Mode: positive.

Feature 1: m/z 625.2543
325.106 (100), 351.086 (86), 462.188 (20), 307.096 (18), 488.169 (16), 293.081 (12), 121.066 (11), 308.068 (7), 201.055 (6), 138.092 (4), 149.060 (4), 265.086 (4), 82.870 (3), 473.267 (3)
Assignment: C36H36N2O8, [M+H]+: Grossamide or its isomer or an isomer (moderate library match). c1cc(CCNC(=O)C=Cc2cc(OC)c3c(c2)C(C(=O)NCCc2ccc(O)cc2)C(c2ccc(O)c(OC)c2)O3)ccc1O. tR 394 s.
Peaks: 121.066: C8H9O+ | 265.086: C17H13O3+ | 293.081: C18H13O4+ | 307.096: C19H15O4+ | 325.106: C19H17O5+ | 351.086: C20H15O6+

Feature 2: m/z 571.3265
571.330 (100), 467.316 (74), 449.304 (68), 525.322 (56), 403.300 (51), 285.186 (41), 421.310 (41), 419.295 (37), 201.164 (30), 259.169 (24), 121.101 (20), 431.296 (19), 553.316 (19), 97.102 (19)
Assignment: The ion is C33H47O8+. tR 391 s.
Peaks: 97.102: C7H13+ | 121.101: C9H13+ | 259.169: C17H23O2+ | 285.186: C19H25O2+ | 403.300: C29H39O+ | 419.295: C29H39O2+ | 421.310: C29H41O2+ | 431.296: C30H39O2+ | 449.304: C30H41O3+ | 467.316: C30H43O4+ | 525.322: C32H45O6+ | 553.316: C33H45O7+ | 571.330: precursor

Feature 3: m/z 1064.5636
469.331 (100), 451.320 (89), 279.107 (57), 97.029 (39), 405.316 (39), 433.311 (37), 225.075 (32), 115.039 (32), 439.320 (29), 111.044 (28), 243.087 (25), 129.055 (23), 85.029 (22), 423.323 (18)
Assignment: Ion C51H86NO22+, likely [M+NH4]+ of C51H82O22; structure open. tR 355 s.
Peaks: 85.029: C4H5O2+ | 97.029: C5H5O2+ | 111.044: C6H7O2+ | 115.039: C5H7O3+ | 129.055: C6H9O3+ | 225.075: C11H13O5+ | 243.087: C11H15O6+ | 279.107: C11H19O8+ | 405.316: C29H41O+ | 433.311: C30H41O2+ | 439.320: C29H43O3+ | 451.320: C30H43O3+ | 469.331: C30H45O4+

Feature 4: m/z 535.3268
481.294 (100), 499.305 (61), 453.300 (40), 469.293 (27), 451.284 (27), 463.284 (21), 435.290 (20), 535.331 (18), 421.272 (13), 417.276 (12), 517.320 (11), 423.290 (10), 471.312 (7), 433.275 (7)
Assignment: Ion C30H47O8+, likely [M+H]+ of C30H46O8; structure open. tR 376 s.
Peaks: 421.272: C28H37O3+ | 423.290: C28H39O3+ | 433.275: C29H37O3+ | 435.290: C29H39O3+ | 451.284: C29H39O4+ | 453.300: C29H41O4+ | 463.284: C30H39O4+ | 471.312: C29H43O5+ | 481.294: C30H41O5+ | 499.305: C30H43O6+ | 535.331: precursor

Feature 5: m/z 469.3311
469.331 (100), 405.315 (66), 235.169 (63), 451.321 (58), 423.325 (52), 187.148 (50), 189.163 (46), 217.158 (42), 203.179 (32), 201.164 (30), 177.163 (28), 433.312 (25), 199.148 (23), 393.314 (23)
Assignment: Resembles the [M+H]+ spectrum of Dysolenticin B (CC(C)=CC1C=C(C2CCC3(C)C4=CCC5C(C)(C)C(=O)CCC5(C)C4CCC23C)C(=O)O1, m/z 451.3207); the precursor differs by +H2O. Ion formula C30H45O4+. Treat the relationship as a lead only. tR 337 s.
Peaks: 199.148: C15H19+ | 203.179: C15H23+ | 217.158: C15H21O+ | 235.169: C15H23O2+ | 405.315: C29H41O+ | 423.325: C29H43O2+ | 433.312: C30H41O2+ | 451.321: C30H43O3+ | 469.331: precursor

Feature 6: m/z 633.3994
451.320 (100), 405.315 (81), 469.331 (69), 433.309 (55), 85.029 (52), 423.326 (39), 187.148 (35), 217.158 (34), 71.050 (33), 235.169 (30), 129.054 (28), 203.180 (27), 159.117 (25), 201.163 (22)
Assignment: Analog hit: 3-(Hexopyranosyloxy)-2,6,23-trihydroxyolean-12-en-28-oic acid | CC1(C)CCC2(C(=O)O)CCC3(C)C(=CCC4C5(C)CC(O)C(OC6OC(CO)C(O)C(O)C6O)C(C)(CO)C5C(O)CC43C)C2C1 | [M+H]+ | delta -34.0055 | -H2O2. Ion C36H57O9+, neutral C36H56O9. Treat the relationship as a lead only. tR 358 s.
Peaks: 159.117: C12H15+ | 203.180: C15H23+ | 217.158: C15H21O+ | 235.169: C15H23O2+ | 405.315: C29H41O+ | 423.326: C29H43O2+ | 451.320: C30H43O3+ | 469.331: C30H45O4+

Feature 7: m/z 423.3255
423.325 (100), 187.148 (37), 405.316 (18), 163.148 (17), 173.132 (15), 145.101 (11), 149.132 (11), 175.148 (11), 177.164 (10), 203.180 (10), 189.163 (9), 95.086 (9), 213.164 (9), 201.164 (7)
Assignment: The ion is C29H43O2+. Possibly formed in the source. Possibly an in-source product of scan 5. tR 339 s.
Peaks: 95.086: C7H11+ | 145.101: C11H13+ | 149.132: C11H17+ | 203.180: C15H23+ | 213.164: C16H21+ | 405.316: C29H41O+ | 423.325: precursor

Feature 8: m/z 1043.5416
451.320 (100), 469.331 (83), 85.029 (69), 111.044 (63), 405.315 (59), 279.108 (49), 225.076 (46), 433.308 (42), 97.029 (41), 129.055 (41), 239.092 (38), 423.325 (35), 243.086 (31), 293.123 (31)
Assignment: Ion C52H83O21+, likely [M+H]+ of C52H82O21; structure open. Likely class: Prenol lipids. tR 358 s.
Peaks: 85.029: C4H5O2+ | 97.029: C5H5O2+ | 111.044: C6H7O2+ | 129.055: C6H9O3+ | 225.076: C11H13O5+ | 239.092: C12H15O5+ | 243.086: C11H15O6+ | 279.108: C11H19O8+ | 293.123: C12H21O8+ | 405.315: C29H41O+ | 423.325: C29H43O2+ | 451.320: C30H43O3+ | 469.331: C30H45O4+

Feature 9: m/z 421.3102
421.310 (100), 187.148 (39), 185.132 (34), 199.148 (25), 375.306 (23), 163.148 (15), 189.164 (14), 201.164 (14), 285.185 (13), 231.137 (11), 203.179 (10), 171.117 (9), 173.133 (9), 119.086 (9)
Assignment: The ion is C29H41O2+. tR 368 s.
Peaks: 119.086: C9H11+ | 171.117: C13H15+ | 185.132: C14H17+ | 199.148: C15H19+ | 203.179: C15H23+ | 285.185: C19H25O2+ | 375.306: C28H39+ | 421.310: precursor

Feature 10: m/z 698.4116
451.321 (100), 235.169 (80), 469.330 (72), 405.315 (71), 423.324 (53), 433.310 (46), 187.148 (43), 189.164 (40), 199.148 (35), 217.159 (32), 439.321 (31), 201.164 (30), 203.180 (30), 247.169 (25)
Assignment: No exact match. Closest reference: 3-(Hexopyranosyloxy)-2,6,23-trihydroxyolean-12-en-28-oic acid, CC1(C)CCC2(C(=O)O)CCC3(C)C(=CCC4C5(C)CC(O)C(OC6OC(CO)C(O)C(O)C6O)C(C)(CO)C5C(O)CC43C)C2C1 ([M+NH4]+ 684.4317), shifted by +13.9793 (+O -H2). Formula C36H56O12, [M+NH4]+. The scaffold is a hypothesis. tR 385 s.
Peaks: 199.148: C15H19+ | 203.180: C15H23+ | 217.159: C15H21O+ | 235.169: C15H23O2+ | 247.169: C16H23O2+ | 439.321: C29H43O3+ | 469.330: C30H45O4+

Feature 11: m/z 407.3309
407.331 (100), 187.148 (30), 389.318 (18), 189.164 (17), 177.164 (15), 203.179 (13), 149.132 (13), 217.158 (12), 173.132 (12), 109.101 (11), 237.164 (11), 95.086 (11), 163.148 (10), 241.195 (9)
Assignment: The ion is C29H43O+. tR 368 s.
Peaks: 95.086: C7H11+ | 109.101: C8H13+ | 149.132: C11H17+ | 203.179: C15H23+ | 217.158: C15H21O+ | 237.164: C18H21+ | 241.195: C18H25+ | 407.331: precursor

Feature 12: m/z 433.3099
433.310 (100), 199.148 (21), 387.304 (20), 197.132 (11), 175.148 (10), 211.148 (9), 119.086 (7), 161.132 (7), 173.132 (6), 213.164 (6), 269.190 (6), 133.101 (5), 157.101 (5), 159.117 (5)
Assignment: The ion is C30H41O2+. Possibly an in-source product of scan 6. tR 358 s.
Peaks: 119.086: C9H11+ | 133.101: C10H13+ | 157.101: C12H13+ | 159.117: C12H15+ | 161.132: C12H17+ | 197.132: C15H17+ | 199.148: C15H19+ | 211.148: C16H19+ | 213.164: C16H21+ | 269.190: C19H25O+ | 387.304: C29H39+ | 433.310: precursor

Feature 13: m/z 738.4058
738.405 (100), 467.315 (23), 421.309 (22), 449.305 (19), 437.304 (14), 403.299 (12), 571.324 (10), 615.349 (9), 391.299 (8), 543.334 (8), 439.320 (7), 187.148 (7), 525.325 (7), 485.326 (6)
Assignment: The ion is C38H60NO13+. tR 398 s.
Peaks: 391.299: C28H39O+ | 403.299: C29H39O+ | 421.309: C29H41O2+ | 437.304: C29H41O3+ | 439.320: C29H43O3+ | 449.305: C30H41O3+ | 467.315: C30H43O4+ | 485.326: C30H45O5+ | 525.325: C35H43NO3+• | 543.334: C32H47O7+ | 571.324: C33H47O8+ | 738.405: precursor

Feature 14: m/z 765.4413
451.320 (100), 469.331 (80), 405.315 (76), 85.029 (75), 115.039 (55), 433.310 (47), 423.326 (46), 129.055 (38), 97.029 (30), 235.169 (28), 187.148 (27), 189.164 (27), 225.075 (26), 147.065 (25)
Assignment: Ion C41H65O13+, likely [M+H]+ of C41H64O13; structure open. tR 356 s.
Ranked candidates for C41H64O13 [M+H]+: CC1OC(OC2C(OC3CCC4(C)C(CCC5(C)C4CC(=O)C46OC(=O)C7(CCC(C)(C)CC74)CCC56C)C3(C)CO)OCC(O)C2O)C(O)C(O)C1O (0.26) | none of these (0.74)
Peaks: 85.029: C4H5O2+ | 97.029: C5H5O2+ | 115.039: C5H7O3+ | 129.055: C6H9O3+ | 147.065: C6H11O4+ | 225.075: C11H13O5+ | 235.169: C15H23O2+ | 405.315: C29H41O+ | 423.326: C29H43O2+ | 433.310: C30H41O2+ | 451.320: C30H43O3+ | 469.331: C30H45O4+

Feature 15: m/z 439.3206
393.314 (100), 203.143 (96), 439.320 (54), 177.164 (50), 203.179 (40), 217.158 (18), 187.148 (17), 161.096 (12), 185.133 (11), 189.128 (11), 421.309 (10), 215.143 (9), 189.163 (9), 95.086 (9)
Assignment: The ion is C29H43O3+. tR 329 s.
Peaks: 95.086: C7H11+ | 161.096: C11H13O+ | 185.133: C14H17+ | 189.128: C13H17O+ | 203.143: C14H19O+ | 203.179: C15H23+ | 215.143: C15H19O+ | 217.158: C15H21O+ | 393.314: C28H41O+ | 421.309: C29H41O2+ | 439.320: precursor

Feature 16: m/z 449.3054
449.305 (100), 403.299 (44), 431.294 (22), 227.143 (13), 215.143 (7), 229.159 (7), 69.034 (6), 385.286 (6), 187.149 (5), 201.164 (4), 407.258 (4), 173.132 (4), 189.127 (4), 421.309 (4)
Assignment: The ion is C30H41O3+. tR 378 s.
Peaks: 69.034: C4H5O+ | 189.127: C13H17O+ | 215.143: C15H19O+ | 227.143: C16H19O+ | 229.159: C16H21O+ | 403.299: C29H39O+ | 407.258: C27H35O3+ | 421.309: C29H41O2+ | 431.294: C30H39O2+ | 449.305: precursor

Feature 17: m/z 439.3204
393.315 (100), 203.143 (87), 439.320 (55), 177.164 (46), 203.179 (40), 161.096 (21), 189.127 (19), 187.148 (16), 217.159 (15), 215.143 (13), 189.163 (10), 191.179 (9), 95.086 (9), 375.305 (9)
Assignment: The ion is C29H43O3+. tR 356 s.
Peaks: 95.086: C7H11+ | 161.096: C11H13O+ | 189.127: C13H17O+ | 191.179: C14H23+ | 203.143: C14H19O+ | 203.179: C15H23+ | 215.143: C15H19O+ | 217.159: C15H21O+ | 375.305: C28H39+ | 393.315: C28H41O+ | 439.320: precursor

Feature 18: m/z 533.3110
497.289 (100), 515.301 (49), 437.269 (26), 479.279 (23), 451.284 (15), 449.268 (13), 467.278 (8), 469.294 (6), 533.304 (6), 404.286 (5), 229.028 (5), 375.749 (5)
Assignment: The ion is C30H45O8+. tR 371 s.
Peaks: 437.269: C28H37O4+ | 449.268: C29H37O4+ | 451.284: C29H39O4+ | 467.278: C29H39O5+ | 469.294: C29H41O5+ | 479.279: C30H39O5+ | 497.289: C30H41O6+ | 515.301: C30H43O7+

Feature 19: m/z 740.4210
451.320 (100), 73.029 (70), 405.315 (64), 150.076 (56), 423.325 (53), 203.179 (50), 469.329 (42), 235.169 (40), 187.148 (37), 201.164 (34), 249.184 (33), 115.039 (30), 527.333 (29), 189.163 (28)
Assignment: The ion is C38H62NO13+. tR 391 s.
Peaks: 73.029: C3H5O2+ | 115.039: C5H7O3+ | 150.076: C5H12NO4+ | 203.179: C15H23+ | 235.169: C15H23O2+ | 249.184: C16H25O2+ | 405.315: C29H41O+ | 423.325: C29H43O2+ | 451.320: C30H43O3+ | 469.329: C30H45O4+

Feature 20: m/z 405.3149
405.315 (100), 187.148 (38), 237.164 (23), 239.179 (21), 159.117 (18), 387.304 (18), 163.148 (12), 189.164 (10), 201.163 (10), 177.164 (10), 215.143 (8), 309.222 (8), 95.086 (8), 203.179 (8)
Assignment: The ion is C29H41O+. Co-elutes with scan 14, which gives this ion as a fragment: possibly formed in the source. tR 356 s.
Peaks: 95.086: C7H11+ | 159.117: C12H15+ | 203.179: C15H23+ | 215.143: C15H19O+ | 237.164: C18H21+ | 239.179: C18H23+ | 309.222: C22H29O+ | 387.304: C29H39+ | 405.315: precursor

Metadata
Organism or sample type: Synsepalum dulcificum
MS platform: Orbitrap Fusion
Material: stem
Setting: botanical garden, adult live plants
Dataset: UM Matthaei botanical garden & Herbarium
Keywords: Plant peptides
